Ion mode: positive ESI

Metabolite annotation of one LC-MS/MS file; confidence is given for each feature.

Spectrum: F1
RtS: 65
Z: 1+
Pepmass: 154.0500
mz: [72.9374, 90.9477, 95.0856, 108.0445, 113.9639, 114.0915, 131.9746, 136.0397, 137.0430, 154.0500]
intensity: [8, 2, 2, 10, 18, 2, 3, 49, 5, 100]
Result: Ion C7H8NO3+, likely [M+H]+ of C7H7NO3; structure open. Class: Benzene and substituted derivatives.
Possible structures for C7H7NO3 [M+H]+ (probability): 5-Aminosalicylic acid, Nc1ccc(O)c(C(=O)O)c1 22%; Iso-maleimycin, O=C1NC(=O)C2=C1CC(O)C2 6%; 2-Amino-5-hydroxybenzoic acid, Nc1ccc(O)cc1C(=O)O 6%; 3-Hydroxyanthranilic acid, Nc1c(O)cccc1C(=O)O 6%; none of these 60%
Annotated peaks: 154.0500: precursor; 136.0397: C7H6NO2+ (loss of H2O); 108.0445: C6H6NO+ (loss of CH2O2)

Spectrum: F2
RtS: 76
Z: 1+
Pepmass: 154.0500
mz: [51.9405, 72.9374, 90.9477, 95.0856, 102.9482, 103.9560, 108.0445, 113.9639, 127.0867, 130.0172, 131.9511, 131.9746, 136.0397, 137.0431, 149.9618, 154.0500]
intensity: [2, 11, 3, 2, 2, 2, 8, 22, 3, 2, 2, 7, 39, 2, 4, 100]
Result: Ion C7H8NO3+, likely [M+H]+ of C7H7NO3; structure open. Class: Benzene and substituted derivatives.
Possible structures for C7H7NO3 [M+H]+ (probability): 5-Aminosalicylic acid, Nc1ccc(O)c(C(=O)O)c1 44%; Iso-maleimycin, O=C1NC(=O)C2=C1CC(O)C2 6%; 2-Amino-5-hydroxybenzoic acid, Nc1ccc(O)cc1C(=O)O 6%; 3-Hydroxyanthranilic acid, Nc1c(O)cccc1C(=O)O 6%; none of these 38%
Annotated peaks: 154.0500: precursor; 136.0397: C7H6NO2+ (loss of H2O); 108.0445: C6H6NO+ (loss of CH2O2)

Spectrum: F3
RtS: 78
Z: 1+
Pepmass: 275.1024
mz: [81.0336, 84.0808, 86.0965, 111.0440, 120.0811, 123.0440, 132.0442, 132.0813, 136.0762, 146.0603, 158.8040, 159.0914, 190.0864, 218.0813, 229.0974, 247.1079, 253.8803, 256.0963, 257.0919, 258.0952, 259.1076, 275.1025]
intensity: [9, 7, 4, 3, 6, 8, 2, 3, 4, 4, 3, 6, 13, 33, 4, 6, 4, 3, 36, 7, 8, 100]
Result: Tentative composition C14H15N2O4+.
Annotated peaks: 275.1025: precursor; 257.0919: C14H13N2O3+ (loss of H2O); 247.1079: C13H15N2O3+ (loss of CO); 229.0974: C13H13N2O2+ (loss of CH2O2); 218.0813: C12H12NO3+ (loss of C2H3NO); 190.0864: C11H12NO2+ (loss of C3H3NO2); 159.0914: C10H11N2+; 146.0603: C9H8NO+; 136.0762: C8H10NO+; 132.0813: C9H10N+; 132.0442: C8H6NO+; 123.0440: C7H7O2+; 120.0811: C8H10N+; 111.0440: C6H7O2+; 84.0808: C5H10N+; 81.0336: C5H5O+

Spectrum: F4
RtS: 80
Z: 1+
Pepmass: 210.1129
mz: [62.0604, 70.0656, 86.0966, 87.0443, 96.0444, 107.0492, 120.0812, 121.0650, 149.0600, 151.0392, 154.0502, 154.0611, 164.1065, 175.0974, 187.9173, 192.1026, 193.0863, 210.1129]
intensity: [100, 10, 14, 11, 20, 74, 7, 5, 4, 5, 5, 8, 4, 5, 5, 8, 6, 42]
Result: Ion C11H16NO3+, likely [M+H]+ of C11H15NO3; structure open.
Possible structures for C11H15NO3 [M+H]+ (probability): N-(2-hydroxyethyl)-3-(4-hydroxyphenyl)propanamide, O=C(CCc1ccc(O)cc1)NCCO 28%; NCCOC(=O)CCc1ccc(O)cc1 (in silico) 11%; none of these 61%
Annotated peaks: 210.1129: precursor; 193.0863: C11H13O3+ (loss of NH3); 192.1026: C11H14NO2+ (loss of H2O); 164.1065: C10H14NO+ (loss of CH2O2); 154.0502: C7H8NO3+ (loss of C4H8); 151.0392: C8H7O3+ (loss of C3H9N); 149.0600: C9H9O2+ (loss of C2H7NO); 121.0650: C8H9O+ (loss of C3H7NO2); 120.0812: C8H10N+ (loss of C3H6O3); 107.0492: C7H7O+; 96.0444: C5H6NO+; 87.0443: C4H7O2+; 86.0966: C5H12N+; 70.0656: C4H8N+; 62.0604: C2H8NO+

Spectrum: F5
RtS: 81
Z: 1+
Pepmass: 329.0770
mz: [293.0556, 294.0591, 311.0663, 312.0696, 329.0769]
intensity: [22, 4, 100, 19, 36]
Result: Ion C16H13N2O6+, likely [M+H]+ of C16H12N2O6; structure open.
Possible structures for C16H12N2O6 [M+H]+ (probability): Actinocin, Cc1c2oc3c(C)ccc(C(=O)O)c3nc-2c(C(=O)O)c(N)c1=O 16%; O=C(O)c1cccc(N=CC=Nc2cccc(C(=O)O)c2O)c1O 10%; O=C(O)c1cc(N=CC=Nc2ccc(O)c(C(=O)O)c2)ccc1O 5%; O=C(O)c1ccc(N=CC=Nc2ccc(C(=O)O)c(O)c2)cc1O 4%; none of these 65%
Annotated peaks: 329.0769: precursor; 311.0663: C16H11N2O5+ (loss of H2O); 293.0556: C16H9N2O4+ (loss of 2 H2O)

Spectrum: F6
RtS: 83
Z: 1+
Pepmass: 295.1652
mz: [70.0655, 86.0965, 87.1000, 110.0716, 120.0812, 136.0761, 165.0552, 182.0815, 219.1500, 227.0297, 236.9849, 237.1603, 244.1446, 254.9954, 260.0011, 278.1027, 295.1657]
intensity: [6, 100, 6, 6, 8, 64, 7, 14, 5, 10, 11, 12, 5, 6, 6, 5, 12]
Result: H-Leu-Tyr-OH, CC(C)CC(N)C(=O)NC(Cc1ccc(O)cc1)C(=O)O or a close isomer (C15H22N2O4, [M+H]+). Class: Carboxylic acids and derivatives.
Possible structures for C15H22N2O4 [M+H]+ (probability): H-Leu-Tyr-OH, CC(C)CC(N)C(=O)NC(Cc1ccc(O)cc1)C(=O)O 22%; Ile-Tyr, CCC(C)C(N)C(=O)NC(Cc1ccc(O)cc1)C(=O)O 7%; none of these 71%
Annotated peaks: 295.1657: precursor; 237.1603: C13H21N2O2+ (loss of C2H2O2); 219.1500: C13H19N2O+ (loss of C2H4O3); 182.0815: C9H12NO3+; 165.0552: C9H9O3+; 136.0761: C8H10NO+; 120.0812: C8H10N+; 86.0965: C5H12N+; 70.0655: C4H8N+

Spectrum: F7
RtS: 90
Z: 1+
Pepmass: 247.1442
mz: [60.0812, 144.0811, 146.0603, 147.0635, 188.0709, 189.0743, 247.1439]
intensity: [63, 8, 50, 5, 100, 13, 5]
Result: [M+H]+ of Hypaphorine (C14H18N2O2); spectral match. C[N+](C)(C)C(Cc1c[nH]c2ccccc12)C(=O)[O-]. Compound class: Organic acids and derivatives / Carboxylic acids and derivatives.
Annotated peaks: 247.1439: precursor; 188.0709: C11H10NO2+ (loss of C3H9N); 146.0603: C9H8NO+; 144.0811: C10H10N+; 60.0812: C3H10N+ protonated trimethylamine

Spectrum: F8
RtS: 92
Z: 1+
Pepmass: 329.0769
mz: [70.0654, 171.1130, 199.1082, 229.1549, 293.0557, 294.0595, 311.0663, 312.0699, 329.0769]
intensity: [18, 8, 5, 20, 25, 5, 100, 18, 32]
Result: Ion C16H13N2O6+, likely [M+H]+ of C16H12N2O6; structure open.
Possible structures for C16H12N2O6 [M+H]+ (probability): Actinocin, Cc1c2oc3c(C)ccc(C(=O)O)c3nc-2c(C(=O)O)c(N)c1=O 16%; O=C(O)c1cccc(N=CC=Nc2cccc(C(=O)O)c2O)c1O 10%; O=C(O)c1cc(N=CC=Nc2ccc(O)c(C(=O)O)c2)ccc1O 5%; O=C(O)c1ccc(N=CC=Nc2ccc(C(=O)O)c(O)c2)cc1O 4%; none of these 65%
Annotated peaks: 329.0769: precursor; 311.0663: C16H11N2O5+ (loss of H2O); 293.0557: C16H9N2O4+ (loss of 2 H2O)

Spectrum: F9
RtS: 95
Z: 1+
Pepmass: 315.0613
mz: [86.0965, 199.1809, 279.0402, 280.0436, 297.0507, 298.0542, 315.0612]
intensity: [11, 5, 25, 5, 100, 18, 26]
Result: Ion C15H11N2O6+, likely [M+H]+ of C15H10N2O6; structure open.
Annotated peaks: 315.0612: precursor; 297.0507: C15H9N2O5+ (loss of H2O)

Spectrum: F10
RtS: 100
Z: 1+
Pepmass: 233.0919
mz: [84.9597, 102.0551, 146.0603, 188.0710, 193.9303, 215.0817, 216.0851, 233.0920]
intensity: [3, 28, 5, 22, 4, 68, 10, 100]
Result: Ion C12H13N2O3+, likely [M+H]+ of C12H12N2O3; structure open.
Possible structures for C12H12N2O3 [M+H]+ (probability): O=CNC(Cc1c[nH]c2ccccc12)C(=O)O 7%; nalidixic acid, CCn1cc(C(=O)O)c(=O)c2ccc(C)nc21 5%; none of these 88%
Annotated peaks: 233.0920: precursor; 215.0817: C12H11N2O2+ (loss of H2O); 188.0710: C11H10NO2+ (loss of CH3NO); 146.0603: C9H8NO+ (loss of C3H5NO2); 102.0551: C4H8NO2+

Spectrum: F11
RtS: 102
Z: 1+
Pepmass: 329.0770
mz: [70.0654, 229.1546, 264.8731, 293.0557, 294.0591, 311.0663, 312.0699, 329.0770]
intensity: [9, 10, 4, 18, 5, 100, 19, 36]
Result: Ion C16H13N2O6+, likely [M+H]+ of C16H12N2O6; structure open.
Possible structures for C16H12N2O6 [M+H]+ (probability): Actinocin, Cc1c2oc3c(C)ccc(C(=O)O)c3nc-2c(C(=O)O)c(N)c1=O 16%; O=C(O)c1cccc(N=CC=Nc2cccc(C(=O)O)c2O)c1O 10%; O=C(O)c1cc(N=CC=Nc2ccc(O)c(C(=O)O)c2)ccc1O 5%; O=C(O)c1ccc(N=CC=Nc2ccc(C(=O)O)c(O)c2)cc1O 4%; none of these 65%
Annotated peaks: 329.0770: precursor; 311.0663: C16H11N2O5+ (loss of H2O); 293.0557: C16H9N2O4+ (loss of 2 H2O)

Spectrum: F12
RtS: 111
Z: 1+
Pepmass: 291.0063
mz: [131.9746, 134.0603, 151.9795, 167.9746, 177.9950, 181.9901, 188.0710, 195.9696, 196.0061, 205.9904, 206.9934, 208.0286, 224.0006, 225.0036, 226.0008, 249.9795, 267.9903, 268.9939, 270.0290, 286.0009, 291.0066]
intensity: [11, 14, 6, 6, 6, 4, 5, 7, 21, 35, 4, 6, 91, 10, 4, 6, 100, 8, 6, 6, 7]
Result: No confident match or formula.

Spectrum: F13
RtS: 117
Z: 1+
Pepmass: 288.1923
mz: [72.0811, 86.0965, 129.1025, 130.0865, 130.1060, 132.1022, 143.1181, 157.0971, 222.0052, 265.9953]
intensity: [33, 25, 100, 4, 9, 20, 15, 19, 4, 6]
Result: Ion C13H26N3O4+, likely [M+H]+ of C13H25N3O4; structure open. Class: Carboxylic acids and derivatives.
Possible structures for C13H25N3O4 [M+H]+ (probability): Gly-Val-Leu, CC(C)CC(NC(=O)C(NC(=O)CN)C(C)C)C(=O)O 32%; Gly-Val-Ile, CCC(C)C(NC(=O)C(NC(=O)CN)C(C)C)C(=O)O 7%; none of these 61%
Annotated peaks: 157.0971: C7H13N2O2+; 143.1181: C7H15N2O+; 132.1022: C6H14NO2+; 130.0865: C6H12NO2+; 129.1025: C6H13N2O+; 86.0965: C5H12N+; 72.0811: C4H10N+

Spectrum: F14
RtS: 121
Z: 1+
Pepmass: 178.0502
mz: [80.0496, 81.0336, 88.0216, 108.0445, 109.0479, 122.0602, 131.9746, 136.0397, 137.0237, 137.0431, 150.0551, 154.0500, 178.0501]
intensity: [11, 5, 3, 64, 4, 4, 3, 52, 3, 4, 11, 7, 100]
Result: C9H9NO4, seen as [M+H-H2O]+; assigned to N-Acetyl Mesalazine, CC(=O)Nc1ccc(O)c(C(=O)O)c1. Class: Benzene and substituted derivatives.
Possible structures for C9H9NO4 [M+H-H2O]+ (probability): N-Acetyl Mesalazine, CC(=O)Nc1ccc(O)c(C(=O)O)c1 92%; none of these 8%
Annotated peaks: 178.0501: precursor; 150.0551: C8H8NO2+ (loss of CO); 137.0237: C7H5O3+ (loss of C2H3N); 136.0397: C7H6NO2+ (loss of C2H2O); 122.0602: C7H8NO+ (loss of C2O2); 108.0445: C6H6NO+ (loss of C3H2O2); 81.0336: C5H5O+ (loss of C4H3NO2); 80.0496: C5H6N+ (loss of C4H2O3)

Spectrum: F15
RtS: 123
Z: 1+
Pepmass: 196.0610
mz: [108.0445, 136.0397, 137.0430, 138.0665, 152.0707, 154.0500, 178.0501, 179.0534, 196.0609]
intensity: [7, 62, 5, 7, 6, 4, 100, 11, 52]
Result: [M+H]+ of N-Acetyl Mesalazine (C9H9NO4); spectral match. CC(=O)Nc1ccc(O)c(C(=O)O)c1 Isomers are not excluded. Compound class: Benzenoids > Benzene and substituted derivatives.
Annotated peaks: 196.0609: precursor; 178.0501: C9H8NO3+ (loss of H2O); 154.0500: C7H8NO3+ (loss of C2H2O); 152.0707: C8H10NO2+ (loss of CO2); 136.0397: C7H6NO2+ (loss of C2H4O2); 108.0445: C6H6NO+ (loss of C3H4O3)

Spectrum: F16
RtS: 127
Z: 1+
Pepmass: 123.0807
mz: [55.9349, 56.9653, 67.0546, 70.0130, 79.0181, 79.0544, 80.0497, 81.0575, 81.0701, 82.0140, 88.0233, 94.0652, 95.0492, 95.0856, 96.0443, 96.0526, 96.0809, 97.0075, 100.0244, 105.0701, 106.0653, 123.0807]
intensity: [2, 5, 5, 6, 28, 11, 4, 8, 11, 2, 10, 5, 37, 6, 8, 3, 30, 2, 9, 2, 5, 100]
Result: Ion C8H11O+, likely [M+H]+ of C8H10O; structure open.
Annotated peaks: 123.0807: precursor; 105.0701: C8H9+ (loss of H2O); 95.0856: C7H11+ (loss of CO); 95.0492: C6H7O+ (loss of C2H4); 81.0701: C6H9+ (loss of C2H2O); 79.0544: C6H7+ (loss of C2H4O); 79.0181: C5H3O+ (loss of C3H8); 67.0546: C5H7+ (loss of C3H4O)

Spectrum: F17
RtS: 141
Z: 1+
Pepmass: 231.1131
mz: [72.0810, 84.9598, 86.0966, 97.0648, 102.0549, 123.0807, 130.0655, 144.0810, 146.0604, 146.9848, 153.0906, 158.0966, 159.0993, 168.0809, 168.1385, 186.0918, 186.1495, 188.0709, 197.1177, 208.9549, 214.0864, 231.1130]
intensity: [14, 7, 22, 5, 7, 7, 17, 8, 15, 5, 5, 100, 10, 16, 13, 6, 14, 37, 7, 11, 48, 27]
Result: C13H14N2O2, [M+H]+: Tetrahydroharman-3-carboxylic acid or an isomer (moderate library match). CC1NC(C(=O)O)Cc2c1[nH]c1ccccc21. (Alkaloids and derivatives > Harmala alkaloids).
Annotated peaks: 231.1130: precursor; 214.0864: C13H12NO2+ (loss of NH3); 188.0709: C11H10NO2+ (loss of C2H5N); 168.0809: C12H10N+ (loss of CH5NO2); 158.0966: C11H12N+ (loss of C2H3NO2); 146.0604: C9H8NO+ (loss of C4H7NO); 144.0810: C10H10N+ (loss of C3H5NO2); 130.0655: C9H8N+; 102.0549: C4H8NO2+

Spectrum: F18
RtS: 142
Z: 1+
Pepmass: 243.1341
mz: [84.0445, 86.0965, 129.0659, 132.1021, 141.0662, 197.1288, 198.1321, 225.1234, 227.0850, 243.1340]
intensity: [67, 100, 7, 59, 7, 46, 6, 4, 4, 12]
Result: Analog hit: Pyroglutamylvaline | CC(C)C(NC(=O)C1CCC(=O)N1)C(=O)O | [M+H]+ | delta +14.0157 | +CH2. That gives C11H18N2O4 ([M+H]+). Probably one more CH2 (methylated form or homolog); the site is not known. The formula is firmer than the structure.
Annotated peaks: 243.1340: precursor; 225.1234: C11H17N2O3+ (loss of H2O); 197.1288: C10H17N2O2+ (loss of CH2O2); 132.1021: C6H14NO2+; 129.0659: C5H9N2O2+; 86.0965: C5H12N+; 84.0445: C4H6NO+

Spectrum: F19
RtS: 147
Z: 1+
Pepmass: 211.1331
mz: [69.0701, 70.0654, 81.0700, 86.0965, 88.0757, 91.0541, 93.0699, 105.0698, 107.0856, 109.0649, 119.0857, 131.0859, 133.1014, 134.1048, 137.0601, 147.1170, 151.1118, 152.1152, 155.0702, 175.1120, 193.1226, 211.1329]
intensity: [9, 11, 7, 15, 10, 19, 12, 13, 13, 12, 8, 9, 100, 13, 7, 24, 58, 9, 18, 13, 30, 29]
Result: [M+H]+, C12H18O3, CCC=CCC1C(=O)CCC1CC(=O)O, Jasmonic acid [level 2]. Compound class: Lipids and lipid-like molecules / Fatty Acyls.
Annotated peaks: 211.1329: precursor; 193.1226: C12H17O2+ (loss of H2O); 175.1120: C12H15O+ (loss of 2 H2O); 155.0702: C8H11O3+ from *CC1C(=O)CCC1CC(=O)O; 151.1118: C10H15O+ from *C1CCC(=O)C1CC=CCC; 147.1170: C11H15+ (loss of CH2O2 + H2O); 137.0601: C8H9O2+ (loss of C4H10O); 133.1014: C10H13+ (loss of C2H6O3); 131.0859: C10H11+ (loss of C2H8O3); 119.0857: C9H11+ (loss of C3H8O3); 109.0649: C7H9O+; 107.0856: C8H11+; 105.0698: C8H9+; 93.0699: C7H9+; 91.0541: C7H7+; 81.0700: C6H9+; 69.0701: C5H9+ from *CC=CCC

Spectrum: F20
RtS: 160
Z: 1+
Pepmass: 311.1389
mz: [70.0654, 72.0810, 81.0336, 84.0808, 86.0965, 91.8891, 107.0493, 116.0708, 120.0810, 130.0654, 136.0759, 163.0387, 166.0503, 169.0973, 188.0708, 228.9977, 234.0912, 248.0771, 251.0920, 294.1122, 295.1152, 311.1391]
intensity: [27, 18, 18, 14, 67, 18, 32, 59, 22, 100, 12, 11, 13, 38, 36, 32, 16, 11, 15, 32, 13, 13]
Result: Ion C18H19N2O3+, likely [M+H]+ of C18H18N2O3; structure open.
Annotated peaks: 311.1391: precursor; 294.1122: C18H16NO3+ (loss of NH3); 234.0912: C16H12NO+ (loss of C2H7NO2); 188.0708: C11H10NO2+; 169.0973: C8H13N2O2+; 166.0503: C8H8NO3+; 163.0387: C9H7O3+; 136.0759: C8H10NO+; 130.0654: C9H8N+; 120.0810: C8H10N+; 116.0708: C5H10NO2+; 107.0493: C7H7O+; 86.0965: C5H12N+; 84.0808: C5H10N+; 81.0336: C5H5O+; 72.0810: C4H10N+; 70.0654: C4H8N+

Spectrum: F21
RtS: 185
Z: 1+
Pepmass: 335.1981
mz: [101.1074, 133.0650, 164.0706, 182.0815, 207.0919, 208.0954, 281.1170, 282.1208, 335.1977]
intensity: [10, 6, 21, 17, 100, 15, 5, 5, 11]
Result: Not annotated.

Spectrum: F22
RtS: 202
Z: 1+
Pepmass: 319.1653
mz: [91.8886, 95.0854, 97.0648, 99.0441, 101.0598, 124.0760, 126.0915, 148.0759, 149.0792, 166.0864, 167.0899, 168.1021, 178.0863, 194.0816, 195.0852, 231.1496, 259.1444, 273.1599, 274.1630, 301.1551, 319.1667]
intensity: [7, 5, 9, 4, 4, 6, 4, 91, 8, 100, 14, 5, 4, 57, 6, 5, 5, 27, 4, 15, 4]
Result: Ion C17H23N2O4+, likely [M+H]+ of C17H22N2O4; structure open.
Annotated peaks: 319.1667: precursor; 301.1551: C17H21N2O3+ (loss of H2O); 273.1599: C16H21N2O2+ (loss of CH2O2); 259.1444: C15H19N2O2+ (loss of C2H4O2); 231.1496: C14H19N2O+ (loss of C3H4O3); 194.0816: C10H12NO3+; 178.0863: C10H12NO2+; 168.1021: C9H14NO2+; 166.0864: C9H12NO2+; 148.0759: C9H10NO+; 126.0915: C7H12NO+; 124.0760: C7H10NO+; 101.0598: C5H9O2+; 99.0441: C5H7O2+; 97.0648: C6H9O+; 95.0854: C7H11+

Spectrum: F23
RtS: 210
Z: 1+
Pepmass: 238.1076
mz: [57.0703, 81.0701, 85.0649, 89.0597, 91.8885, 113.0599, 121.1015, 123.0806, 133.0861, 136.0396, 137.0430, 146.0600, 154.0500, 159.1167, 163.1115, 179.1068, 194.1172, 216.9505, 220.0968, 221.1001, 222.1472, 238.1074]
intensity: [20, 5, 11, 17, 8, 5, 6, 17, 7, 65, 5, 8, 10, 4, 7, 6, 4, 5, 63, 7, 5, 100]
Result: The ion is C12H16NO4+. Class: Benzene and substituted derivatives.
Annotated peaks: 238.1074: precursor; 220.0968: C12H14NO3+ (loss of H2O); 194.1172: C11H16NO2+ (loss of CO2); 179.1068: C11H15O2+ (loss of CHNO2); 163.1115: C11H15O+ (loss of CHNO3); 154.0500: C7H8NO3+ (loss of C5H8O); 146.0600: C9H8NO+ (loss of C3H8O3); 136.0396: C7H6NO2+; 133.0861: C6H13O3+; 123.0806: C8H11O+; 121.1015: C9H13+; 113.0599: C6H9O2+; 89.0597: C4H9O2+; 85.0649: C5H9O+; 81.0701: C6H9+; 57.0703: C4H9+

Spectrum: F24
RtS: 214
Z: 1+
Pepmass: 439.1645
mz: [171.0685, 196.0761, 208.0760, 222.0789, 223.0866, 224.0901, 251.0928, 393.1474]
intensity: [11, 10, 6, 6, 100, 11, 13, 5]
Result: Ion C22H24ClN6O2+, likely [M+H]+ of C22H23ClN6O2; structure open.
Annotated peaks: 251.0928: C14H11N4O+; 223.0866: C14H11N2O+; 222.0789: C11H13ClN3+; 208.0760: C14H10NO+; 196.0761: C13H10NO+; 171.0685: C8H12ClN2+

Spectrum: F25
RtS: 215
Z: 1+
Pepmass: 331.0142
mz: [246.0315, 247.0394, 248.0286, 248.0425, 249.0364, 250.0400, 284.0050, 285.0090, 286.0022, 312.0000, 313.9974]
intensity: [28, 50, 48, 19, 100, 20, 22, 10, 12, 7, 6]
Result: No confident match or formula.
